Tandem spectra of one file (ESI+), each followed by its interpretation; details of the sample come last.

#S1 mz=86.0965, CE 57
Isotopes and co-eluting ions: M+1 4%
53.0024:7 56.0497:8[C3H6N+ loss of C2H6] 57.0576:15 58.0653:13[C3H8N+ loss of C2H4] 58.9846:3 69.0336:10 69.0700:35[C5H9+ loss of NH3] 86.0965:100[C5H12N+ (precursor)]
Annotation: The ion is C5H12N+. tR 115 s.

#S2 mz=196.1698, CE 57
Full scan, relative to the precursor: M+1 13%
55.0545:5[C4H7+ loss of C8H15NO] 67.0543:5[C5H7+ loss of C7H15NO] 69.0701:2[C5H9+ loss of C7H13NO] 79.0542:2[C6H7+ loss of C6H15NO] 81.0700:4[C6H9+ loss of C6H13NO] 83.0854:1[C6H11+ loss of C6H11NO] 84.0445:4[C4H6NO+ loss of C8H16] 84.0810:1[C5H10N+ loss of C7H12O] 95.0857:4[C7H11+ loss of C5H11NO] 196.1698:100[C12H22NO+ (precursor)]
Annotation: Likely formula C12H21NO ([M+H]+, ion C12H22NO+). tR 116 s.
Chance of each structure for C12H21NO [M+H]+: 5-[(E)-oct-1-enyl]pyrrolidin-2-one, CCCCCCC=CC1CCC(=O)N1 16%; not listed 84%

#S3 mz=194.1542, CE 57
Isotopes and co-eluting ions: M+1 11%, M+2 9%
55.0546:2[C4H7+ loss of C8H13NO] 67.0544:3[C5H7+ loss of C7H13NO] 70.0653:3[C4H8N+ loss of C8H12O] 79.0543:3[C6H7+ loss of C6H13NO] 81.0700:3[C6H9+ loss of C6H11NO] 84.0445:2[C4H6NO+ loss of C8H14] 84.0809:2[C5H10N+ loss of C7H10O] 93.0699:2[C7H9+ loss of C5H11NO] 98.0602:3[C5H8NO+ loss of C7H12] 194.1542:100[C12H20NO+ (precursor)]
Annotation: Likely formula C12H19NO ([M+H]+, ion C12H20NO+). tR 116 s.
Chance of each structure for C12H19NO [M+H]+: 1-azatricyclo[7.3.1.05,13]tridecan-2-one, O=C1CCC2CCCC3CCCN1C32 15%; 4-methyl-9-azatricyclo[7.3.0.03,5]dodecan-8-one, CC1C2CCC(=O)N3CCCC3CC12 6%; C=CCC1CCCC(=O)N2CCCC12 5%; not listed 74%

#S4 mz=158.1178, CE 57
50.0154:5 51.0233:11[C4H3+ loss of C4H13NO2] 53.0389:67[C4H5+ loss of C4H11NO2] 55.0181:3 77.0387:16[C6H5+ loss of C2H11NO2] 81.0336:8[C5H5O+ loss of C3H11NO] 95.0492:100[C6H7O+ loss of C2H9NO] 105.0449:39 112.1122:8[C7H14N+ loss of CH2O2] 141.0006:50
Annotation: The ion is C8H16NO2+. tR 118 s.

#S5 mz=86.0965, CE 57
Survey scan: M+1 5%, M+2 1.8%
53.0023:9 56.0497:9[C3H6N+ loss of C2H6] 57.0575:12 58.0653:11[C3H8N+ loss of C2H4] 69.0336:11 69.0701:40[C5H9+ loss of NH3] 86.0965:100[C5H12N+ (precursor)]
Annotation: The ion is C5H12N+. tR 120 s.

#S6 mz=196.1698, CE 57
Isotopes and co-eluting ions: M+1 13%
55.0545:5[C4H7+ loss of C8H15NO] 67.0544:4[C5H7+ loss of C7H15NO] 69.0701:2[C5H9+ loss of C7H13NO] 70.0652:1[C4H8N+ loss of C8H14O] 79.0543:2[C6H7+ loss of C6H15NO] 81.0699:4[C6H9+ loss of C6H13NO] 83.0856:1[C6H11+ loss of C6H11NO] 84.0445:3[C4H6NO+ loss of C8H16] 95.0857:4[C7H11+ loss of C5H11NO] 196.1699:100[C12H22NO+ (precursor)]
Annotation: The ion is C12H22NO+. tR 121 s.

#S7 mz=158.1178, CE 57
50.0154:5 51.0232:10[C4H3+ loss of C4H13NO2] 53.0389:64[C4H5+ loss of C4H11NO2] 56.0498:3 77.0386:18[C6H5+ loss of C2H11NO2] 81.0336:8[C5H5O+ loss of C3H11NO] 95.0492:100[C6H7O+ loss of C2H9NO] 105.0448:37 112.1122:7[C7H14N+ loss of CH2O2] 141.0006:43
Annotation: The ion is C8H16NO2+. tR 123 s.

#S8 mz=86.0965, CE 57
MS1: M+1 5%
53.0026:9 55.0364:4 56.0497:13[C3H6N+ loss of C2H6] 57.0576:16 58.0653:10[C3H8N+ loss of C2H4] 68.0498:4 69.0336:9 69.0701:33[C5H9+ loss of NH3] 75.9921:4 86.0966:100[C5H12N+ (precursor)]
Annotation: The ion is C5H12N+. tR 125 s.

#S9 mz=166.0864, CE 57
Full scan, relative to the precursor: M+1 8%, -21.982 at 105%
67.0542:17[C5H7+ loss of C4H5NO2] 70.0652:9[C4H8N+ loss of C5H4O2] 72.0807:12 85.9450:8 88.8795:9 94.0651:17[C6H8N+ loss of C3H4O2] 150.0551:100[C8H8NO2+ loss of CH4]
Annotation: The ion is C9H12NO2+. tR 127 s.
Chance of each structure for C9H11NO2 [M+H]+: 4-(Dimethylamino)benzoic acid, CN(C)c1ccc(C(=O)O)cc1 14%; not listed 86%

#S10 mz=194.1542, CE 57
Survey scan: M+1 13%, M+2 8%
55.0546:1[C4H7+ loss of C8H13NO] 67.0544:4[C5H7+ loss of C7H13NO] 70.0652:4[C4H8N+ loss of C8H12O] 79.0544:3[C6H7+ loss of C6H13NO] 81.0698:3[C6H9+ loss of C6H11NO] 84.0444:2[C4H6NO+ loss of C8H14] 91.0543:2[C7H7+ loss of C5H13NO] 93.0698:2[C7H9+ loss of C5H11NO] 98.0601:3[C5H8NO+ loss of C7H12] 194.1541:100[C12H20NO+ (precursor)]
Annotation: Likely formula C12H19NO ([M+H]+, ion C12H20NO+). tR 128 s.
Chance of each structure for C12H19NO [M+H]+: 1-azatricyclo[7.3.1.05,13]tridecan-2-one, O=C1CCC2CCCC3CCCN1C32 15%; 4-methyl-9-azatricyclo[7.3.0.03,5]dodecan-8-one, CC1C2CCC(=O)N3CCCC3CC12 6%; C=CCC1CCCC(=O)N2CCCC12 5%; not listed 74%

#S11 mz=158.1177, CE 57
50.0154:6 51.0233:8[C4H3+ loss of C4H13NO2] 53.0389:63[C4H5+ loss of C4H11NO2] 56.0497:4[C3H6N+ loss of C5H10O2] 77.0387:19[C6H5+ loss of C2H11NO2] 81.0336:7[C5H5O+ loss of C3H11NO] 95.0492:100[C6H7O+ loss of C2H9NO] 105.0449:36 112.1122:7[C7H14N+ loss of CH2O2] 141.0006:39
Annotation: The ion is C8H16NO2+. tR 129 s.

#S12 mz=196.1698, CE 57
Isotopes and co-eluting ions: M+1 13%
55.0545:6[C4H7+ loss of C8H15NO] 67.0544:6[C5H7+ loss of C7H15NO] 69.0701:2[C5H9+ loss of C7H13NO] 79.0543:2[C6H7+ loss of C6H15NO] 81.0700:5[C6H9+ loss of C6H13NO] 83.0856:1[C6H11+ loss of C6H11NO] 84.0446:4[C4H6NO+ loss of C8H16] 93.0702:1[C7H9+ loss of C5H13NO] 95.0856:5[C7H11+ loss of C5H11NO] 196.1698:100[C12H22NO+ (precursor)]
Annotation: Likely formula C12H21NO ([M+H]+, ion C12H22NO+). tR 130 s.
Chance of each structure for C12H21NO [M+H]+: 5-[(E)-oct-1-enyl]pyrrolidin-2-one, CCCCCCC=CC1CCC(=O)N1 16%; not listed 84%

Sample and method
Organism listed for the study: Eggerthella lenta
MS platform: Thermo Q Exactive HF hybrid Orbitrap
This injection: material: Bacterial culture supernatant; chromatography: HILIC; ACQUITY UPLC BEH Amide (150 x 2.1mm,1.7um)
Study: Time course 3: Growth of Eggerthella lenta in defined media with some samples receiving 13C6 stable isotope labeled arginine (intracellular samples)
